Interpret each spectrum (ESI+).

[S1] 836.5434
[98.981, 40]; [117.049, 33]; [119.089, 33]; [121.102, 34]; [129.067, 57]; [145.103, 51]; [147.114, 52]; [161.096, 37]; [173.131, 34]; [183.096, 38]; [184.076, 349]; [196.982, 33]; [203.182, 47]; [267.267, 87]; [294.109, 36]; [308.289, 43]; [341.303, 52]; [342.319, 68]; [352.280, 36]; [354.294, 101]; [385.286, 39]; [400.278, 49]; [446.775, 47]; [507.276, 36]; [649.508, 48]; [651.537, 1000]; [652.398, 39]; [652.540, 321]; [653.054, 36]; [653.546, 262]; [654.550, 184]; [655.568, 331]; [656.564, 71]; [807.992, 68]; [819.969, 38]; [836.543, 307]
Level 3: PS 40:6 | C46H78NO10P | [M+H]+. Sum composition; the individual chains are not resolved. Elutes at 10.4 min.
Peak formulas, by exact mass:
- 836.543: C46H79NO10P+ (precursor)
- 655.568: C43H75O4+ (loss of C3H4NO6P)
- 653.546: C43H73O4+ (loss of C3H6NO6P)
- 341.303: C21H41O3+
- 267.267: C18H35O+

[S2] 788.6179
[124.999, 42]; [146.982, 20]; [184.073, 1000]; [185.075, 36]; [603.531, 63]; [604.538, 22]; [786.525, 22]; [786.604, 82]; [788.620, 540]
[M+H]+ of PC 36:1, C44H86NO8P. Estimated probability 0.90. Elutes at 10.4 min.
Peak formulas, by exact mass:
- 788.620: C44H87NO8P+ (precursor)
- 603.531: C39H71O4+ (loss of C5H16NO4P)
- 184.073: C5H15NO4P+
- 124.999: C2H6O4P+

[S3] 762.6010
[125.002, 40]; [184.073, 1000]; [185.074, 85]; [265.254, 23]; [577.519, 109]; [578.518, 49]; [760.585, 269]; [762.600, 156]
phosphatidylcholine; PC 34:0; C42H84NO8P; [M+H]+. Sum composition; the individual chains are not resolved. Elutes at 10.4 min.
Peak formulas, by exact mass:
- 762.600: C42H85NO8P+ (precursor)
- 577.519: C37H69O4+ (loss of C5H16NO4P)
- 184.073: C5H15NO4P+

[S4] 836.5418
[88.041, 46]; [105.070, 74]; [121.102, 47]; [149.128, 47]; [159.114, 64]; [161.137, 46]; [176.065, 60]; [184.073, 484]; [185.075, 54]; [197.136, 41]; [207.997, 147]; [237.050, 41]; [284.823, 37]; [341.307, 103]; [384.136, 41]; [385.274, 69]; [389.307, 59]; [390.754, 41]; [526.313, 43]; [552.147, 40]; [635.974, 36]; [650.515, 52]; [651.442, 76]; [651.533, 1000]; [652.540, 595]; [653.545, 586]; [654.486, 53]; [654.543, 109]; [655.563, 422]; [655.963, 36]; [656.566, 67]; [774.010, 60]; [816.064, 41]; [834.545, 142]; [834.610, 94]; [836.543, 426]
[M+H]+ of PS 40:6, C46H78NO10P (rule-based lipid annotation). Elutes at 10.5 min.
Peak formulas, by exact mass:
- 836.543: C46H79NO10P+ (precursor)
- 655.563: C43H75O4+ (loss of C3H4NO6P)
- 385.274: C25H37O3+
- 121.102: C9H13+
- 105.070: C8H9+

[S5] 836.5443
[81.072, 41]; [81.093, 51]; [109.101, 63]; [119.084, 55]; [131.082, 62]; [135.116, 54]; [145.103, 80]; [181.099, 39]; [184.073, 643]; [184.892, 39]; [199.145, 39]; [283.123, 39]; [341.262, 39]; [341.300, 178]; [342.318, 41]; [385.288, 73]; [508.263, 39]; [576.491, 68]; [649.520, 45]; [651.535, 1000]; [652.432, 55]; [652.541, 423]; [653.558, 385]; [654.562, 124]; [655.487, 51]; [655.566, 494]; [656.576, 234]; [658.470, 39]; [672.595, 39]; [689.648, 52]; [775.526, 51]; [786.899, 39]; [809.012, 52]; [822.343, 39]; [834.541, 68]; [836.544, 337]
Level 3: PS 40:6 | C46H78NO10P | [M+H]+. Only the total of carbons and double bonds is known. Elutes at 10.6 min.
Peak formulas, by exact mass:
- 775.526: C45H76O8P+ (loss of CH3NO2)
- 655.566: C43H75O4+ (loss of C3H4NO6P)
- 652.432: C36H63NO7P+ (loss of C10H16O3)
- 342.318: C24H40N+
- 135.116: C10H15+
- 109.101: C8H13+

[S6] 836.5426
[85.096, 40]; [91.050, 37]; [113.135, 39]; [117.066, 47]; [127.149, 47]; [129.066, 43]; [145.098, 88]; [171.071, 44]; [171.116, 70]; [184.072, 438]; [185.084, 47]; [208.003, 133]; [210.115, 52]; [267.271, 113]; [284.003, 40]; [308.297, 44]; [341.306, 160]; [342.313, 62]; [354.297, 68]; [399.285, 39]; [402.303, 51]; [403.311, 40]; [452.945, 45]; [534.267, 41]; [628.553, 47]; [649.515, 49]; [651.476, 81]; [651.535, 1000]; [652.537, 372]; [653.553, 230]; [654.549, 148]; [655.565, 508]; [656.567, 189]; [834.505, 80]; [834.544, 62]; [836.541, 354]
PS 40:6, C46H78NO10P, [M+H]+; phosphatidylserine by its class-specific fragments. Elutes at 10.6 min.
Peak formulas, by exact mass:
- 836.541: C46H79NO10P+ (precursor)
- 655.565: C43H75O4+ (loss of C3H4NO6P)
- 653.553: C43H73O4+ (loss of C3H6NO6P)
- 354.297: C21H40NO3+
- 342.313: C24H40N+
- 341.306: C21H41O3+
- 171.116: C13H15+
- 127.149: C9H19+

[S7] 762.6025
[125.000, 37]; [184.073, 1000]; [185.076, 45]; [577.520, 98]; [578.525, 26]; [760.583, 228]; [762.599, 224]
Fragments are those of a phosphatidylcholine. Mass fits PC 34:0, C42H84NO8P, as [M+H]+. Elutes at 10.6 min.
Peak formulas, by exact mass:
- 762.599: C42H85NO8P+ (precursor)
- 577.520: C37H69O4+ (loss of C5H16NO4P)
- 184.073: C5H15NO4P+

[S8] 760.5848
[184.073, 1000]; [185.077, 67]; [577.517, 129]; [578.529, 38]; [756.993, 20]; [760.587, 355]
Lipid: PC 34:1 (C42H82NO8P, [M+H]+). Sum composition; the individual chains are not resolved. Elutes at 10.6 min.
Peak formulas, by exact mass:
- 760.587: C42H83NO8P+ (precursor)
- 577.517: C37H69O4+ (loss of C5H14NO4P)
- 184.073: C5H15NO4P+

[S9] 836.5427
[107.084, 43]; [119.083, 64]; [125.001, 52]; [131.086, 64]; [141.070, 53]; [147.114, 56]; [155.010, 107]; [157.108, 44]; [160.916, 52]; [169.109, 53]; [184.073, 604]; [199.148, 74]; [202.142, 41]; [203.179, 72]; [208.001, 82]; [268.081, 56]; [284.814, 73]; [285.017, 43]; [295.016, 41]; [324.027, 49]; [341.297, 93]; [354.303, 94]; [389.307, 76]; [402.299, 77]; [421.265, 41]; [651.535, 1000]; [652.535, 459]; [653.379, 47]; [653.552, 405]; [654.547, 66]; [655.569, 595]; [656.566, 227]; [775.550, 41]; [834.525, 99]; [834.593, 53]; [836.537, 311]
Level 3: PS 40:6 | C46H78NO10P | [M+H]+. Sum composition; the individual chains are not resolved. Elutes at 10.6 min.
Peak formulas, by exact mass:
- 836.537: C46H79NO10P+ (precursor)
- 655.569: C43H75O4+ (loss of C3H4NO6P)
- 653.552: C43H73O4+ (loss of C3H6NO6P)
- 653.379: C35H58O9P+ (loss of C11H21NO)
- 402.299: C25H40NO3+
- 268.081: C12H14NO6+
- 203.179: C15H23+
- 202.142: C10H20NO3+
- 199.148: C15H19+
- 155.010: C3H8O5P+
- 141.070: C11H9+
- 131.086: C10H11+
- 107.084: C8H11+

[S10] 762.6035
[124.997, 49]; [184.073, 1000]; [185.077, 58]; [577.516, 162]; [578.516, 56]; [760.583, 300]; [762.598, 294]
Level 3: PC 34:0 | C42H84NO8P | [M+H]+. Elutes at 10.7 min.
Peak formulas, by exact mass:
- 762.598: C42H85NO8P+ (precursor)
- 578.516: C36H68NO4+ (loss of C6H17O4P)
- 577.516: C37H69O4+ (loss of C5H16NO4P)
- 184.073: C5H15NO4P+

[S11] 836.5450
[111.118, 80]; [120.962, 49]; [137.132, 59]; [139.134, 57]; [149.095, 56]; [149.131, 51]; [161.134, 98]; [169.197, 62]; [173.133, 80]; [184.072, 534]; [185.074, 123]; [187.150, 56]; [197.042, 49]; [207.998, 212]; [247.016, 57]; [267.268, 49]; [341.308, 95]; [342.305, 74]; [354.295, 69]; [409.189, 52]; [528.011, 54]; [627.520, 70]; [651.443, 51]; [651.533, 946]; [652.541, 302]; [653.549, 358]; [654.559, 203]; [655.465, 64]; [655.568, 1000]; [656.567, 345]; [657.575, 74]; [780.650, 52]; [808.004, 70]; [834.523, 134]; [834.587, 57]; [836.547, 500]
Lipid: PS 40:6 (C46H78NO10P, [M+H]+). Sum composition; the individual chains are not resolved. Elutes at 10.7 min.
Peak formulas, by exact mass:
- 836.547: C46H79NO10P+ (precursor)
- 655.568: C43H75O4+ (loss of C3H4NO6P)
- 653.549: C43H73O4+ (loss of C3H6NO6P)
- 652.541: C39H75NO4P+ (loss of C7H4O6)
- 409.189: C25H30O3P+
- 267.268: C18H35O+
- 173.133: C13H17+
- 149.131: C11H17+
- 149.095: C10H13O+
- 137.132: C10H17+
- 111.118: C8H15+

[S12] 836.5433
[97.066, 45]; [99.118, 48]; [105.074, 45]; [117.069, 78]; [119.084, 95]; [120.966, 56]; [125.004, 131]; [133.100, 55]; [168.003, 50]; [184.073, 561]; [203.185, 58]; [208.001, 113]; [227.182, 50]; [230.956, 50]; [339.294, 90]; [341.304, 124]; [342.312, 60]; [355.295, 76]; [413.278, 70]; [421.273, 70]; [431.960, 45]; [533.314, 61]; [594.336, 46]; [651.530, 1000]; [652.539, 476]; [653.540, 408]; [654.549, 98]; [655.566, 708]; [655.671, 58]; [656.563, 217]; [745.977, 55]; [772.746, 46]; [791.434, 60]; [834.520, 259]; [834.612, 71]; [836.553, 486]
PS 40:6, C46H78NO10P, [M+H]+; phosphatidylserine by its class-specific fragments. Elutes at 10.8 min.
Peak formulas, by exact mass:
- 656.563: C42H74NO4+ (loss of C4H5O6P)
- 655.566: C43H75O4+ (loss of C3H4NO6P)
- 594.336: C28H53NO10P+
- 413.278: C23H42O4P+
- 341.304: C21H41O3+
- 133.100: C10H13+
- 117.069: C9H9+
- 97.066: C6H9O+

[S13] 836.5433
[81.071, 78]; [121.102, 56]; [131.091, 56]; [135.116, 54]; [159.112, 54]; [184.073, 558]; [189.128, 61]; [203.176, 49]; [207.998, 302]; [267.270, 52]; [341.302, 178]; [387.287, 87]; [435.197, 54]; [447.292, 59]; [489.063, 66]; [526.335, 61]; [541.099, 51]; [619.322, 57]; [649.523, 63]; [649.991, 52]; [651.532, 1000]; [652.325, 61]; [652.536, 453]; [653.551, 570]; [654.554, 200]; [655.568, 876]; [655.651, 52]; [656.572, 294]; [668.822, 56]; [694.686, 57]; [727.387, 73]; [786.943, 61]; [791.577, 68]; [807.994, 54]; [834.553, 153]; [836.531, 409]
Fragments are those of a phosphatidylserine. Mass fits PS 40:6, C46H78NO10P, as [M+H]+. Sum composition; the individual chains are not resolved. Elutes at 10.9 min.
Peak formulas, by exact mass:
- 655.568: C43H75O4+ (loss of C3H4NO6P)
- 653.551: C43H73O4+ (loss of C3H6NO6P)
- 652.325: C33H51NO10P+ (loss of C13H28)
- 387.287: C25H39O3+
- 341.302: C21H41O3+
- 189.128: C13H17O+
- 135.116: C10H15+
- 121.102: C9H13+

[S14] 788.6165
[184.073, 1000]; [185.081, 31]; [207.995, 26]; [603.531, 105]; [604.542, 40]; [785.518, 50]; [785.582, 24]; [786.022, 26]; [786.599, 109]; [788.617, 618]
Level 3: PC 36:1 | C44H86NO8P | [M+H]+. Sum composition; the individual chains are not resolved. Elutes at 10.9 min.
Peak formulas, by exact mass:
- 788.617: C44H87NO8P+ (precursor)
- 603.531: C39H71O4+ (loss of C5H16NO4P)
- 184.073: C5H15NO4P+

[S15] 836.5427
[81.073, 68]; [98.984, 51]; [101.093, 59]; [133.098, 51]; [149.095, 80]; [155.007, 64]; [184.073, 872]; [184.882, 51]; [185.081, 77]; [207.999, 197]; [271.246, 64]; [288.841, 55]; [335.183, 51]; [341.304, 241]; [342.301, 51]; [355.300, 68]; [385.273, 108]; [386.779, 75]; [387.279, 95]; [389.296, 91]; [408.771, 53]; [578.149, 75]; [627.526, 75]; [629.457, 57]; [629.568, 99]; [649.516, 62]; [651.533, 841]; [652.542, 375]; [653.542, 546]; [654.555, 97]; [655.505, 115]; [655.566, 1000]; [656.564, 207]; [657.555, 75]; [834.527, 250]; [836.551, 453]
Lipid: PS 40:6 (C46H78NO10P, [M+H]+). Elutes at 10.9 min.
Peak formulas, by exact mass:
- 836.551: C46H79NO10P+ (precursor)
- 655.566: C43H75O4+ (loss of C3H4NO6P)
- 652.542: C39H75NO4P+ (loss of C7H4O6)
- 355.300: C25H39O+
- 342.301: C20H40NO3+
- 341.304: C21H41O3+
- 335.183: C19H27O5+
- 207.999: C5H7NO6P+
- 185.081: C9H13O4+
- 149.095: C10H13O+
- 98.984: H4O4P+

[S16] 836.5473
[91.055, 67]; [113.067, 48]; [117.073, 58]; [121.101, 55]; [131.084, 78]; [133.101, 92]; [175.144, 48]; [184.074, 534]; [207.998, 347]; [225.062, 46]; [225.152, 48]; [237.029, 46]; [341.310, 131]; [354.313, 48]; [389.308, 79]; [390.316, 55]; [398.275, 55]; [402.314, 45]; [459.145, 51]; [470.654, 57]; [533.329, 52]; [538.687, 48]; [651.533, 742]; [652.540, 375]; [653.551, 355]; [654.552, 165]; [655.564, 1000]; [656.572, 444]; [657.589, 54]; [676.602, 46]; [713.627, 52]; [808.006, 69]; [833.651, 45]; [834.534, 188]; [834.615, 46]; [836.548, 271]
Lipid: PS 40:6 (C46H78NO10P, [M+H]+). Sum composition; the individual chains are not resolved. Elutes at 11.1 min.
Peak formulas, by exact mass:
- 836.548: C46H79NO10P+ (precursor)
- 655.564: C43H75O4+ (loss of C3H4NO6P)
- 653.551: C43H73O4+ (loss of C3H6NO6P)
- 390.316: C28H40N+
- 237.029: C11H10O4P+
- 207.998: C5H7NO6P+
- 133.101: C10H13+
- 131.084: C10H11+
- 121.101: C9H13+
- 91.055: C7H7+

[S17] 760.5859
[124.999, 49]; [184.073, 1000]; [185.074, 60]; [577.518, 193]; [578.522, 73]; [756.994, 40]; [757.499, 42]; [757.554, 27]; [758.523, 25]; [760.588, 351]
Fragments are those of a phosphatidylcholine. Mass fits PC 34:1, C42H82NO8P, as [M+H]+. Only the total of carbons and double bonds is known. Elutes at 11.2 min.
Peak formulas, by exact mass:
- 760.588: C42H83NO8P+ (precursor)
- 577.518: C37H69O4+ (loss of C5H14NO4P)
- 184.073: C5H15NO4P+
- 124.999: C2H6O4P+

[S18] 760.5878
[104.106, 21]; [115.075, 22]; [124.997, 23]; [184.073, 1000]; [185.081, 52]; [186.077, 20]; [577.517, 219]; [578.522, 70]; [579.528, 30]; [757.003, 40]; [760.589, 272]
Fragments are those of a phosphatidylcholine. Mass fits PC 34:1, C42H82NO8P, as [M+H]+. Sum composition; the individual chains are not resolved. Elutes at 11.2 min.
Peak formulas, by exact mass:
- 760.589: C42H83NO8P+ (precursor)
- 577.517: C37H69O4+ (loss of C5H14NO4P)
- 185.081: C9H13O4+
- 184.073: C5H15NO4P+

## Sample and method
Mass spectrometer: maXis
Run type: blank
Data set: CalTech murine model autism study
